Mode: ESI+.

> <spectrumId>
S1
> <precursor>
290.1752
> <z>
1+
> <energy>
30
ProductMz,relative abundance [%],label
160.0757,18,C10H10NO+
171.0679,2,
174.0555,2,C10H8NO2+
177.0416,1,
188.0703,4,C11H10NO2+
189.0784,33,C11H11NO2+•
191.0576,6,C10H9NO3+•
192.0655,2,C10H10NO3+ loss of C7H14
202.0861,5,C12H12NO2+ loss of C5H12O
216.1023,2,C13H14NO2+ loss of C4H10O
290.1750,100,C17H24NO3+ (precursor)
Annotation: Ion formula C17H24NO3+; adduct and structure open. Likely class: Quinolines and derivatives. Estimated probability 1.00.

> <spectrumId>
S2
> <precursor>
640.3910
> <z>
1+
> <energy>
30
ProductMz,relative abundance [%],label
69.0707,12,C5H9+
71.0500,56,C4H7O+
83.0499,27,C5H7O+
83.0863,11,C6H11+
85.0291,100,C4H5O2+
97.1018,24,C7H13+
111.0445,32,C6H7O2+
125.0963,51,C8H13O+
129.0549,39,C6H9O3+
135.1170,23,C10H15+
143.1068,48,C8H15O2+
147.0651,14,C6H11O4+
153.0548,12,C8H9O3+
153.1276,53,C10H17O+
161.1176,19,C8H17O3+
171.1380,53,C10H19O2+
189.1486,18,C10H21O3+
239.0908,13,C12H15O5+
275.1128,10,C12H19O7+
293.1231,27,C12H21O8+
313.2377,20,C18H33O4+
331.2479,75,C18H35O5+
Annotation: C30H58NO13+; most likely C30H54O13 as [M+NH4]+. No structure assigned. Estimated probability 1.00.
Ranked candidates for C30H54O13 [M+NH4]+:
CCCCCCCC(CC(=O)OC(CCCCC)CC(=O)O)OC1OC(C)C(O)C(O)C1OC1OC(C)C(O)C(O)C1O (10%)
CCCCCCCC(CC(=O)O)OC(=O)CC(CCCCC)OC1OC(C)C(O)C(O)C1OC1OC(C)C(O)C(O)C1O (6%)
not listed (84%)

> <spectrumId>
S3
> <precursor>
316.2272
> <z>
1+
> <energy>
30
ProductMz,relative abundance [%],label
57.0708,2,C4H9+
71.0861,1,C5H11+
159.0679,11,C10H9NO+•
162.0549,6,C9H8NO2+
172.0755,3,C11H10NO+
175.0624,1,
186.0910,2,C12H12NO+
298.2173,2,C20H28NO+ loss of H2O
316.2269,100,C20H30NO2+ (precursor)
Annotation: C20H30NO2+; most likely C20H29NO2 as [M+H]+. No structure assigned. Likely class: Quinolines and derivatives. Estimated probability 0.96.
Ranked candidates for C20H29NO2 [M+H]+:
CCCCCCCCCCCc1cc(O)c2ccccc2[n+]1[O-] (in silico) (13%)
not listed (87%)

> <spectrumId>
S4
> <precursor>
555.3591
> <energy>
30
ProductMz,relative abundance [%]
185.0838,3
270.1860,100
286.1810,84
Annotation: Unknown.

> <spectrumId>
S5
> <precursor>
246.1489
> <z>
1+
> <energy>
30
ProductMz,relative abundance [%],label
159.0680,10,C10H9NO+•
162.0550,7,C9H8NO2+ loss of C6H12
172.0757,2,C11H10NO+ loss of C4H10O
186.0921,2,C12H12NO+ loss of C3H8O
246.1488,100,C15H20NO2+ (precursor)
Annotation: C15H20NO2+; most likely C15H19NO2 as [M+H]+. No structure assigned. Likely class: Quinolines and derivatives. Estimated probability 0.97.
Ranked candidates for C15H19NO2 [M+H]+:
2-hexyl-1-hydroxyquinolin-4-one, CCCCCCc1cc(=O)c2ccccc2n1O (15%)
not listed (85%)

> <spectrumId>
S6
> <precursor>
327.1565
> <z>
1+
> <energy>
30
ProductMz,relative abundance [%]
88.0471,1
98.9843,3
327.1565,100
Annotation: Ion formula C18H24NaO4+; adduct and structure open. Another ion of the same compound would help confirm this. Estimated probability 0.97.

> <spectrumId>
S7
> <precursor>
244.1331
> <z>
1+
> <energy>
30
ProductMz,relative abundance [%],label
55.0552,6,C4H7+
57.0708,2,C4H9+
83.0862,2,C6H11+
132.0446,7,C8H6NO+
146.0600,5,C9H8NO+ loss of C6H10O
150.0546,1,C8H8NO2+ loss of C7H10
158.0600,3,C10H8NO+ loss of C5H10O
159.0679,10,C10H9NO+•
160.0757,3,C10H10NO+ loss of C5H8O
162.0550,17,C9H8NO2+ loss of C6H10
172.0757,9,C11H10NO+ loss of C4H8O
173.0834,1,
174.0550,12,C10H8NO2+ loss of C5H10
175.0628,5,C10H9NO2+•
176.0704,2,C10H10NO2+ loss of C5H8
183.0674,2,
188.0709,3,C11H10NO2+ loss of C4H8
197.0835,2,C13H11NO+•
198.0912,3,C13H12NO+ loss of C2H6O
212.1067,3,C14H14NO+ loss of CH4O
216.1020,12,C13H14NO2+ loss of C2H4
244.1332,100,C15H18NO2+ (precursor)
Annotation: Ion formula C15H18NO2+; adduct and structure open. Estimated probability 0.99.

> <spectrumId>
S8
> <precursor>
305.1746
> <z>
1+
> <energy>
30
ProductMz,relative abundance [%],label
69.0343,40,C4H5O+
91.0547,5,C7H7+
105.0703,22,C8H9+
113.0602,7,C6H9O2+
129.0699,7,C10H9+
143.0855,64,C11H11+
157.1013,62,C12H13+
171.0805,5,C12H11O+
171.1173,10,C13H15+
185.1327,41,C14H17+
199.1117,19,C14H15O+
213.1273,100,C15H17O+ loss of C3H8O3
241.1222,96,C16H17O2+ loss of C2H8O2
245.1535,10,C16H21O2+ loss of C2H4O2
273.1481,27,C17H21O3+ loss of CH4O
Annotation: Ion formula C18H25O4+; adduct and structure open. Estimated probability 0.99.

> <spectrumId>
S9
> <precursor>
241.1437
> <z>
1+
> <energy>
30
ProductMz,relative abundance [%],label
79.0549,3,
91.0549,3,
107.0862,100,C8H11+
117.0706,8,C9H9+
135.0808,81,C9H11O+
153.0912,3,
163.0757,54,C10H11O2+ loss of C3H10O2
167.1071,9,C10H15O2+ loss of C3H6O2
181.1228,28,C11H17O2+ loss of C2H4O2
191.1072,6,C12H15O2+ loss of CH6O2
195.1020,3,
209.1182,7,C12H17O3+ loss of CH4O
Annotation: C13H21O4+; most likely C13H20O4 as [M+H]+. No structure assigned. Estimated probability 0.94.

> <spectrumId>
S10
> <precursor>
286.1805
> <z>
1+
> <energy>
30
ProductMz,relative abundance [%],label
55.0550,1,
57.0706,1,
69.0705,1,
132.0443,1,C8H6NO+
132.0806,1,C9H10N+
146.0600,2,C9H8NO+
158.0596,1,C10H8NO+
159.0680,4,C10H9NO+•
160.0756,1,C10H10NO+
162.0547,4,C9H8NO2+
172.0756,3,C11H10NO+
174.0553,2,C10H8NO2+
184.0756,4,C12H10NO+
185.0835,2,C12H11NO+•
186.0549,1,C11H8NO2+
186.0913,1,C12H12NO+
198.0912,9,C13H12NO+ loss of C5H12O
199.0990,1,C13H13NO+•
212.1069,2,C14H14NO+ loss of C4H10O
226.1228,2,C15H16NO+ loss of C3H8O
240.1383,1,C16H18NO+ loss of C2H6O
286.1800,100,C18H24NO2+ (precursor)
Annotation: C18H23NO2, [M+H]+: CCCCCC=CCc1c(C)c(O)c2ccccc2[n+]1[O-] or an isomer (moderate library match). May be an in-source fragment of S4.

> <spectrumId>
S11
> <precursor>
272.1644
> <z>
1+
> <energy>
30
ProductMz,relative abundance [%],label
55.0551,2,C4H7+
69.0707,3,C5H9+
95.0861,2,C7H11+
132.0447,2,C8H6NO+
146.0599,1,C9H8NO+
158.0602,1,C10H8NO+
159.0679,17,C10H9NO+•
160.0757,9,C10H10NO+
162.0548,3,C9H8NO2+
172.0757,24,C11H10NO+
173.0835,2,
174.0552,2,C10H8NO2+ loss of C7H14
175.0630,2,
184.0760,4,C12H10NO+ loss of C5H12O
186.0912,3,C12H12NO+ loss of C5H10O
188.0703,2,C11H10NO2+ loss of C6H12
198.0915,3,C13H12NO+ loss of C4H10O
200.1070,1,C13H14NO+ loss of C4H8O
202.0865,3,C12H12NO2+ loss of C5H10
216.1017,5,C13H14NO2+ loss of C4H8
254.1539,4,C17H20NO+ loss of H2O
272.1644,100,C17H22NO2+ (precursor)
Annotation: C17H22NO2+; most likely C17H21NO2 as [M+H]+. No structure assigned. Likely class: Quinolines and derivatives. Estimated probability 0.93.
Ranked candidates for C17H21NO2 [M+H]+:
2-heptyl-4-oxo-1H-quinoline-3-carbaldehyde, CCCCCCCc1[nH]c2ccccc2c(=O)c1C=O (9%)
CCCCCCC=Cc1cc(=O)c2ccccc2n1O (in silico) (6%)
not listed (85%)

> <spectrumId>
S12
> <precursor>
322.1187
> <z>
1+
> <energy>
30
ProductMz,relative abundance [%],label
120.0446,56,C7H6NO+
159.0552,16,C9H7N2O+
161.0710,21,C9H9N2O+
162.0551,10,C9H8NO2+
177.0658,15,C9H9N2O2+
185.0710,7,C11H9N2O+
203.0814,100,C11H11N2O2+
205.0605,6,C10H9N2O3+
215.0815,15,C12H11N2O2+
304.1078,22,C18H14N3O2+ loss of H2O
322.1183,73,C18H16N3O3+ (precursor)
Annotation: C18H16N3O3+; most likely C18H15N3O3 as [M+H]+. No structure assigned. Estimated probability 0.98.

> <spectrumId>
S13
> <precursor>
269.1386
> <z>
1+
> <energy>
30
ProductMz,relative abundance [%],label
91.0550,4,
107.0863,100,C8H11+
117.0705,8,C9H9+
135.0809,85,C9H11O+
163.0758,69,C10H11O2+
167.1072,8,C10H15O2+
181.1228,44,C11H17O2+ loss of C3H4O3
191.1069,8,C12H15O2+ loss of C2H6O3
195.1024,4,C11H15O3+ loss of C3H6O2
209.1179,12,C12H17O3+ loss of C2H4O2
241.1439,7,C13H21O4+ loss of CO
Annotation: Ion formula C14H21O5+; adduct and structure open. Estimated probability 1.00.

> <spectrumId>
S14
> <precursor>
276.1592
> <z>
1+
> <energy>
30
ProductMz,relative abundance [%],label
55.0552,3,C4H7+
159.0680,7,
162.0551,4,C9H8NO2+
174.0549,2,C10H8NO2+
176.0709,5,C10H10NO2+
198.0912,6,C13H12NO+ loss of C3H10O2
258.1490,79,C16H20NO2+ loss of H2O
276.1595,100,C16H22NO3+ (precursor)
Annotation: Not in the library, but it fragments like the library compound (CCC=CCCCNc1c(O)cccc1C(=O)O) offset by +26.0157 = +C2H2. So [M+H]+ of C16H21NO3. The scaffold is a hypothesis.

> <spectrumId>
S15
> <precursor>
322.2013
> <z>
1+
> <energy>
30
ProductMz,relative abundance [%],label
143.0857,100,C11H11+
155.0858,5,C12H11+
185.1326,35,C14H17+
195.1168,3,
199.1119,18,
213.1274,51,C15H17O+
245.1537,68,C16H21O2+ loss of C2H7NO2
273.1488,4,C17H21O3+ loss of CH7NO
291.1583,4,
305.1748,23,C18H25O4+ loss of NH3
322.2021,5,C18H28NO4+ (precursor)
Annotation: Ion formula C18H28NO4+; adduct and structure open. Estimated probability 1.00.

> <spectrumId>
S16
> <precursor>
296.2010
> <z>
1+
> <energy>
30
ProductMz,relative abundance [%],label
67.0550,2,C5H7+
69.0704,1,C5H9+
81.0705,2,C6H9+
95.0861,2,C7H11+
158.0595,1,C10H8NO+
159.0677,16,C10H9NO+•
160.0755,1,C10H10NO+
172.0753,4,C11H10NO+
183.0676,3,C12H9NO+•
184.0755,3,C12H10NO+
185.0831,1,
186.0912,1,
196.0759,1,C13H10NO+
197.0837,1,
198.0905,1,
210.0909,3,C14H12NO+ loss of C6H14
211.0992,2,C14H13NO+•
212.1065,1,C14H14NO+ loss of C6H12
224.1068,1,C15H14NO+ loss of C5H12
225.1151,1,
296.2004,100,C20H26NO+ (precursor)
Annotation: Ion formula C20H26NO+; adduct and structure open. Likely class: Quinolines and derivatives. Estimated probability 0.99.

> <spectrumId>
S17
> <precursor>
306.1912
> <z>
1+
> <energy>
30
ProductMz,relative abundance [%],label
109.1013,35,C8H13+
119.0853,4,C9H11+
137.0958,34,C9H13O+
165.0907,19,C10H13O2+
169.1220,100,C10H17O2+
179.1060,6,C11H15O2+
197.1168,11,C11H17O3+
229.1430,28,C12H21O4+ loss of C2H7NO2
257.1378,56,C13H21O5+ loss of CH7NO
Annotation: C14H28NO6+; most likely C14H24O6 as [M+NH4]+. No structure assigned. Likely class: Fatty Acyls. Estimated probability 1.00.

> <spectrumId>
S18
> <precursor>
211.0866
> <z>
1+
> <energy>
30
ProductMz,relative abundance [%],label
168.0678,1,C11H8N2+•
183.0916,4,C12H11N2+ loss of CO
196.0633,2,C12H8N2O+•
211.0864,100,C13H11N2O+ (precursor)
Annotation: C13H11N2O+; most likely C13H10N2O as [M+H]+. No structure assigned. Estimated probability 0.98.
Ranked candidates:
Pyocyanin, C[n+]1c2ccccc2nc2c([O-])cccc21 as [M+H]+ (22%)
C[n+]1c2ccccc2nc2cc(O)ccc21 as [M]+ (4%)
not listed (74%)

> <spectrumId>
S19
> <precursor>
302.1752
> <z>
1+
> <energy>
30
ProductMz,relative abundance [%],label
57.0708,5,C4H9+
130.0651,1,C9H8N+
158.0600,4,C10H8NO+
159.0679,29,C10H9NO+•
160.0759,3,C10H10NO+
162.0549,1,
172.0753,1,
176.0706,16,C10H10NO2+
186.0549,13,C11H8NO2+
201.0784,20,C12H11NO2+•
214.0861,7,C13H12NO2+ loss of C5H12O
243.1245,1,
256.1691,6,C17H22NO+ loss of CH2O2
284.1643,4,C18H22NO2+ loss of H2O
302.1749,100,C18H24NO3+ (precursor)
Annotation: C18H24NO3+; most likely C18H23NO3 as [M+H]+. No structure assigned. Estimated probability 0.98.

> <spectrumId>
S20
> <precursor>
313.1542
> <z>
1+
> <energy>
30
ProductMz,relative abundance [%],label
120.0806,100,C8H10N+
166.0856,6,C9H12NO2+
313.1534,9,C18H21N2O3+ (precursor)
Annotation: Phe-Phe, NC(Cc1ccccc1)C(=O)NC(Cc1ccccc1)C(=O)O or a close isomer (C18H20N2O3, [M+H]+). Likely class: Carboxylic acids and derivatives. Estimated probability 0.96.
Ranked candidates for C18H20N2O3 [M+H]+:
Phe-Phe, NC(Cc1ccccc1)C(=O)NC(Cc1ccccc1)C(=O)O (96%)
not listed (4%)

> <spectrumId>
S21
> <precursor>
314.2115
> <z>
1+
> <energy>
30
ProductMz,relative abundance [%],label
55.0550,1,C4H7+
57.0707,1,C4H9+
69.0707,2,C5H9+
72.0816,1,C4H10N+
132.0443,1,C8H6NO+
146.0600,1,C9H8NO+
158.0600,1,C10H8NO+
159.0679,5,C10H9NO+•
160.0756,2,C10H10NO+
162.0549,4,C9H8NO2+
172.0759,3,C11H10NO+
174.0548,2,C10H8NO2+
184.0756,4,C12H10NO+
185.0832,2,C12H11NO+•
186.0547,1,C11H8NO2+
188.0702,1,C11H10NO2+
198.0914,8,C13H12NO+
226.1227,1,C15H16NO+ loss of C5H12O
240.1370,1,
314.2113,100,C20H28NO2+ (precursor)
Annotation: Best formula C20H27NO2 as [M+H]+; not identified further.

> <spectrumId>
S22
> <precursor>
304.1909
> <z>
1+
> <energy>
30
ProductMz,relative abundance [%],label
69.0708,3,
107.0860,3,C8H11+
113.0600,5,C6H9O2+
158.0603,3,
159.0680,10,C10H9NO+•
160.0759,3,
162.0548,5,C9H8NO2+
167.1069,4,C10H15O2+
172.0755,3,
174.0552,4,C10H8NO2+
176.0710,6,C10H10NO2+
198.0917,4,
286.1802,82,C18H24NO2+ loss of H2O
304.1908,100,C18H26NO3+ (precursor)
Annotation: Ion formula C18H26NO3+; adduct and structure open. Likely class: Quinolines and derivatives. Estimated probability 1.00.

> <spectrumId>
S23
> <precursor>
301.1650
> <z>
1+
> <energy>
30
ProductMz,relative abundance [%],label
107.0863,100,C8H11+
117.0705,8,C9H9+
135.0810,79,C9H11O+
153.0916,4,
163.0759,86,C10H11O2+
167.1073,14,C10H15O2+
181.1229,66,C11H17O2+
191.1069,8,C12H15O2+
195.1023,11,C11H15O3+
209.1179,23,C12H17O3+ loss of C3H8O3
241.1443,40,C13H21O4+ loss of C2H4O2
269.1391,22,C14H21O5+ loss of CH4O
Annotation: C15H25O6+; most likely C15H24O6 as [M+H]+. No structure assigned. Estimated probability 0.97.

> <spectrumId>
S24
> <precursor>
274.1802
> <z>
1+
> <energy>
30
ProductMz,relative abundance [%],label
57.0707,2,C4H9+
159.0678,11,C10H9NO+•
162.0547,7,C9H8NO2+
172.0756,2,C11H10NO+
186.0914,2,C12H12NO+ loss of C5H12O
274.1798,100,C17H24NO2+ (precursor)
Annotation: C17H24NO2+; most likely C17H23NO2 as [M+H]+. No structure assigned. Likely class: Quinolines and derivatives. Estimated probability 0.97.
Ranked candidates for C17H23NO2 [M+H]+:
2-n-octyl-4-hydroxyquinoline N-oxide, CCCCCCCCc1cc(O)c2ccccc2[n+]1[O-] (43%)
2-(8-hydroxyoctyl)-1H-quinolin-4-one, O=c1cc(CCCCCCCCO)[nH]c2ccccc12 (4%)
2-heptyl-1-methoxy-4(1H)-quinolinone, CCCCCCCc1cc(=O)c2ccccc2n1OC (4%)
not listed (49%)

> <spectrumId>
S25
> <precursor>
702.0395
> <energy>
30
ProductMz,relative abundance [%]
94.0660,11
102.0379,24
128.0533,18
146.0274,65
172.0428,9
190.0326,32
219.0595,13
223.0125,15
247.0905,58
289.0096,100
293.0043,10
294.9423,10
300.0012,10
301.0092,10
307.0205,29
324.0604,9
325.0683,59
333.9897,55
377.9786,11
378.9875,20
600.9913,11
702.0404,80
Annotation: Not annotated.
